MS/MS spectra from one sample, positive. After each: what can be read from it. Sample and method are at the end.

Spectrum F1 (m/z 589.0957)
153.0177,31 C7H5O4+|163.0381,5 C9H7O3+|166.0256,5|171.0285,8 C7H7O5+|179.0336,3|259.0592,5 C14H11O5+|273.0383,100 C14H9O6+|285.0379,5 C15H9O6+|287.0539,4 C15H11O6+|289.0696,32 C15H13O6+|299.0538,77 C16H11O6+|301.0335,4|302.0409,29 C15H10O7+•|303.0486,32 C15H11O7+
ID: The ion is C30H21O13+. Retention time: 6.3 min.

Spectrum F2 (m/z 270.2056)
100.1116,8 C6H14N+|152.1066,25 C9H14NO+|156.1742,5 C10H22N+|170.1170,100 C9H16NO2+|224.2004,2|252.1951,53 C15H26NO2+|270.2039,6 precursor
ID: Likely formula C15H27NO3 ([M+H]+, ion C15H28NO3+). Retention time: 6.6 min.

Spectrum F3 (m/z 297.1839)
93.0694,1 C7H9+|95.0851,1 C7H11+|107.0854,1 C8H11+|119.0850,1 C9H11+|121.1011,1|125.0955,1|131.0854,1 C10H11+|133.1006,1|139.0746,1|145.1008,15 C11H13+|153.0904,1|157.1007,2 C12H13+|159.1169,1 C12H15+|169.1004,1 C13H13+|171.1161,1 C13H15+|183.1156,1 C14H15+|195.1164,4 C15H15+|209.1144,1|209.1323,2 C16H17+|211.1477,1 C16H19+|223.1488,1|236.1554,4 C18H20+•|237.1093,1|237.1427,1|237.1649,1|251.1790,17 C19H23+|269.1890,1|282.0523,1|282.1607,10 C19H22O2+•|297.1843,100 precursor
ID: The ion is C20H25O2+. Likely class: Prenol lipids. Retention time: 7.0 min.

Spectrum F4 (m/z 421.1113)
99.0432,1|119.0842,1|123.0411,1|137.0585,1|159.1149,1|179.0674,1|193.0821,1|205.0828,1|205.1196,1|207.0981,1|221.1147,1|223.0929,1|237.1082,1|249.1086,1|251.1233,1|263.1248,1|291.1544,1|321.1302,1|321.1667,1|333.1667,1|333.2023,1|357.0551,1|361.1588,1|361.1972,1|363.1763,1|370.0649,1|373.0554,2 C18H13O9+|377.1916,1|388.0767,2|389.0840,1|389.1917,1|391.0642,23 C18H15O10+|403.2065,1|405.0800,5 C19H17O10+|406.0877,25 C19H18O10+•|421.1112,100 precursor
ID: Likely formula C20H20O10 ([M+H]+, ion C20H21O10+). Likely class: Flavonoids. Retention time: 7.0 min.

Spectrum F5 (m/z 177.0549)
95.0851,3|107.0849,4|117.0331,3|121.1006,6|131.0850,4|135.0801,3|135.1163,4|145.0279,27 C9H5O2+|149.0228,100 C8H5O3+|149.0591,5 C9H9O2+|149.0958,4|149.1318,3|159.0800,11|159.1164,5|167.0338,3|177.0537,52 precursor
ID: The ion is C10H9O3+. Retention time: 7.8 min.
Chance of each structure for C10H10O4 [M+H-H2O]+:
  0.19 Monoethyl phthalate, CCOC(=O)c1ccccc1C(=O)O
  0.81 none of these

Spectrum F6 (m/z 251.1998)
81.0693,2 C6H9+|85.0644,1|95.0850,6 C7H11+|107.0847,1|109.1007,4 C8H13+|111.0801,1|113.0955,5 C7H13O+|119.0851,3 C9H11+|121.1007,3 C9H13+|123.0800,2 C8H11O+|123.1164,2 C9H15+|133.1008,2 C10H13+|135.1166,2 C10H15+|137.0956,14 C9H13O+|147.1163,2 C11H15+|149.0953,2|149.1319,2 C11H17+|151.1115,2|155.1061,19 C9H15O2+|159.1162,2|161.1320,2|163.1112,2 C11H15O+|173.1318,4 C13H17+|175.1475,8 C13H19+|177.1267,2 C12H17O+|189.1631,3 C14H21+|191.1425,10 C13H19O+|191.1786,6 C14H23+|193.1580,4 C13H21O+|205.1579,2 C14H21O+|215.1786,9 C16H23+|223.1115,1|233.1198,1|233.1564,5|233.1891,39 C16H25O+|251.1995,100 precursor
ID: Likely formula C16H26O2 ([M+H]+, ion C16H27O2+). Retention time: 7.8 min.

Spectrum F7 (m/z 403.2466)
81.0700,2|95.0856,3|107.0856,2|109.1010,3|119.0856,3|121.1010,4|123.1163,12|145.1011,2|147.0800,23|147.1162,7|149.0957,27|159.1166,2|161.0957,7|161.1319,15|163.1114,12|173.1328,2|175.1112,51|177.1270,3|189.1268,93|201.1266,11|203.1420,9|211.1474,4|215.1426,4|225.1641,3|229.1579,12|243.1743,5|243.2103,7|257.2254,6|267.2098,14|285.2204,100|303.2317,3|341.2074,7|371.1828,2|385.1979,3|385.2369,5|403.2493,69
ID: Unassigned. Retention time: 7.9 min.

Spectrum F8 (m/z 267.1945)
71.0488,2 C4H7O+|81.0695,6 C6H9+|83.0851,2 C6H11+|93.0694,7 C7H9+|95.0487,16 C6H7O+|95.0851,6 C7H11+|97.0644,4 C6H9O+|105.0695,3 C8H9+|107.0851,7 C8H11+|109.0646,3 C7H9O+|109.1008,4 C8H13+|119.0852,3 C9H11+|121.1008,6 C9H13+|123.0803,2 C8H11O+|131.0851,3 C10H11+|133.1008,5 C10H13+|135.1166,3 C10H15+|137.0957,2 C9H13O+|145.1009,3 C11H13+|147.1165,4 C11H15+|149.0956,2 C10H13O+|149.1320,2 C11H17+|173.1322,6 C13H17+|189.1633,4|191.1428,3|207.1739,20|213.1636,3 C16H21+|221.1894,5 C15H25O+|231.1738,4 C16H23O+|249.1844,100 C16H25O2+|267.1945,82 precursor
ID: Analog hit: FA 18:2;O3 | [M+H-2H2O]+ | delta -26.0157 | -C2H2. 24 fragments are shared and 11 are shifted. That gives C16H27O3+. The link is tentative. Retention time: 7.9 min.

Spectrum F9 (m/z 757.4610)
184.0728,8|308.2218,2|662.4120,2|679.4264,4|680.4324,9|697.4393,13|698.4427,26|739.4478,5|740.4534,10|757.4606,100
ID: Unknown. Retention time: 8.0 min.

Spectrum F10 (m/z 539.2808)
123.0409,2|137.0571,2|181.0832,2|193.0840,2|195.0986,2|209.0773,2|235.1308,2|241.0677,5 C9H14NaO6+|303.1926,8 C17H28NaO3+|305.1360,2|321.2029,53 C17H30NaO4+|387.2502,3|395.1669,9 C18H28NaO8+|405.2584,2|413.1778,2|431.2395,12 C23H36NaO6+|449.2498,26 C23H38NaO7+|503.2603,2|521.2710,77 C26H42NaO9+|539.2816,100 precursor
ID: Likely formula C26H44O10 ([M+Na]+, ion C26H44NaO10+). Retention time: 8.0 min.

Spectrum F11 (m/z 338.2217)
119.0599,8 C7H7N2+|127.1113,4 C8H15O+|144.1378,5 C8H18NO+|195.0911,21 C13H11N2+|212.1175,100 C13H14N3+|245.1641,8 C15H21N2O+|338.2222,46 precursor
ID: Likely formula C21H27N3O ([M+H]+, ion C21H28N3O+). Likely class: Benzene and substituted derivatives. Retention time: 8.1 min.

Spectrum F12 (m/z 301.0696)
183.0281,4 C8H7O5+|240.2313,1|241.1214,1|255.1755,1|283.1684,2|283.2043,1|286.0461,13 C15H10O6+•|301.0693,100 precursor
ID: The ion is C16H13O6+. Likely class: Flavonoids. Retention time: 8.1 min.

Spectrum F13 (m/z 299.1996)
69.0702,2 C5H9+|71.0851,3 C5H11+|81.0695,3 C6H9+|83.0853,2 C6H11+|95.0850,6 C7H11+|97.1008,2 C7H13+|99.0436,2 C5H7O2+|99.0800,8 C6H11O+|100.0755,4|107.0852,2 C8H11+|109.1006,6 C8H13+|119.0845,2 C9H11+|121.1009,2 C9H13+|123.1161,3 C9H15+|127.0748,2 C7H11O2+|133.1002,2 C10H13+|145.1007,9 C11H13+|147.1165,2 C11H15+|159.1165,3 C12H15+|161.1322,2 C12H17+|179.1791,3 C13H23+|189.1633,5 C14H21+|197.1892,2|207.1731,3 C14H23O+|211.1476,2 C16H19+|225.1849,2|239.1416,2 C17H19O+|243.1935,2|253.1593,2|253.1950,4 C19H25+|257.1534,2 C17H21O2+|271.1687,2 C18H23O2+|281.1174,2|281.1537,4|281.1877,3|299.1999,100 precursor
ID: The ion is C20H27O2+. Retention time: 8.2 min.
Chance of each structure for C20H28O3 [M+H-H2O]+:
  0.19 hydroxyretinoate, CC(C=CC1=C(C)C(O)CCC1(C)C)=CC=CC(C)=CC(=O)O
  0.07 CC(C)(O)c1ccc2c(c1)CCC1C(C)(C(=O)O)CCCC21C
  0.03 CC(C)c1ccc2c(c1)C(O)CC1C(C)(C(=O)O)CCCC21C
  0.71 none of these

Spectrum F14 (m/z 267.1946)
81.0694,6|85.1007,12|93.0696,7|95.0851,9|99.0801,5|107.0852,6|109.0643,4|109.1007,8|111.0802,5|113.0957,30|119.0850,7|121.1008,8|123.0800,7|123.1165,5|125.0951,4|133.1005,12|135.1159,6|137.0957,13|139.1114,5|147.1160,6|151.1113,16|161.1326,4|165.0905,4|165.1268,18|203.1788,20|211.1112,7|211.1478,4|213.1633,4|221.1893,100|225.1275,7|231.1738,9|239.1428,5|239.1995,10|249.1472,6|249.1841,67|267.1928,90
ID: Unassigned. Retention time: 8.4 min.

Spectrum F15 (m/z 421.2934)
69.0700,6 C5H9+|81.0695,10 C6H9+|83.0850,7 C6H11+|93.0695,4 C7H9+|95.0852,17 C7H11+|97.1008,8 C7H13+|107.0852,4 C8H11+|109.0642,4|109.1008,16 C8H13+|111.1162,4|121.1005,6 C9H13+|123.1164,10 C9H15+|133.1004,5 C10H13+|135.1160,5 C10H15+|137.1322,6 C10H17+|147.0436,100 C9H7O2+|147.1164,6 C11H15+|149.0948,4|149.1317,6 C11H17+|165.0541,23 C9H9O3+|173.1316,4 C13H17+|193.0831,4|195.0989,8|207.1357,4|223.0936,5|235.1302,4|249.1464,4|279.1548,4|305.1715,6|317.2072,4|361.1968,4|361.2334,12|363.2493,5|375.2507,7 C23H35O4+|389.2285,4|403.2423,6
ID: Ion formula probably C25H41O5+. Retention time: 8.9 min.

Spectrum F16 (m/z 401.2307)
173.0955,2|187.1112,100 C13H15O+|188.1144,11|201.1268,5 C14H17O+|241.1590,2|241.1943,5 C18H25+|283.2047,16 C20H27O+|284.2079,3|401.2291,2 precursor
ID: Likely formula C24H32O5 ([M+H]+, ion C24H33O5+). Likely class: Prenol lipids. Retention time: 9.3 min.
Chance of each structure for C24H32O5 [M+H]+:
  0.44 Abiesadine q, CC(C)c1ccc2c(c1)C(=O)CC1C(C)(COC(=O)CCC(=O)O)CCCC21C
  0.04 COC(=O)CC(=O)OCC1(C)CCCC2(C)c3ccc(C(C)C)cc3C(=O)CC12 (in silico)
  0.52 none of these

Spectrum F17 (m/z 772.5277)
744.5354,2 C38H71N7NaO6+|745.5368,1|772.5283,100 precursor
ID: Likely formula C39H71N7O7 ([M+Na]+, ion C39H71N7NaO7+). Likely class: Carboxylic acids and derivatives. This ion alone may not settle the call. Retention time: 9.4 min.

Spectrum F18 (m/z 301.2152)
81.0695,2 C6H9+|95.0850,2 C7H11+|105.0698,2 C8H9+|107.0846,2 C8H11+|109.1006,3 C8H13+|119.0845,2 C9H11+|131.0850,3 C10H11+|133.1007,3 C10H13+|135.1165,3 C10H15+|145.1004,5 C11H13+|147.1167,3 C11H15+|159.1162,3 C12H15+|161.1322,3 C12H17+|173.1322,4 C13H17+|175.1104,2 C12H15O+|185.1316,2 C14H17+|187.1116,4 C13H15O+|187.1479,3 C14H19+|189.1632,4 C14H21+|199.1479,3 C15H19+|201.1633,4 C15H21+|213.1620,2 C16H21+|227.1787,6 C17H23+|231.1356,2|240.2314,5|241.1585,2 C17H21O+|241.1950,3 C18H25+|245.1515,2|255.1744,3 C18H23O+|255.2100,10 C19H27+|265.1947,3 C20H25+|273.2226,2|283.1703,6|283.2037,12 C20H27O+|286.0466,5|301.2137,100 precursor
ID: The ion is C20H29O2+. Retention time: 9.5 min.

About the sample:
Source given for the study: environmental samples
Instrument: LTQ Orbitrap Elite
This injection: material: sea spray aerosol on filter
Title: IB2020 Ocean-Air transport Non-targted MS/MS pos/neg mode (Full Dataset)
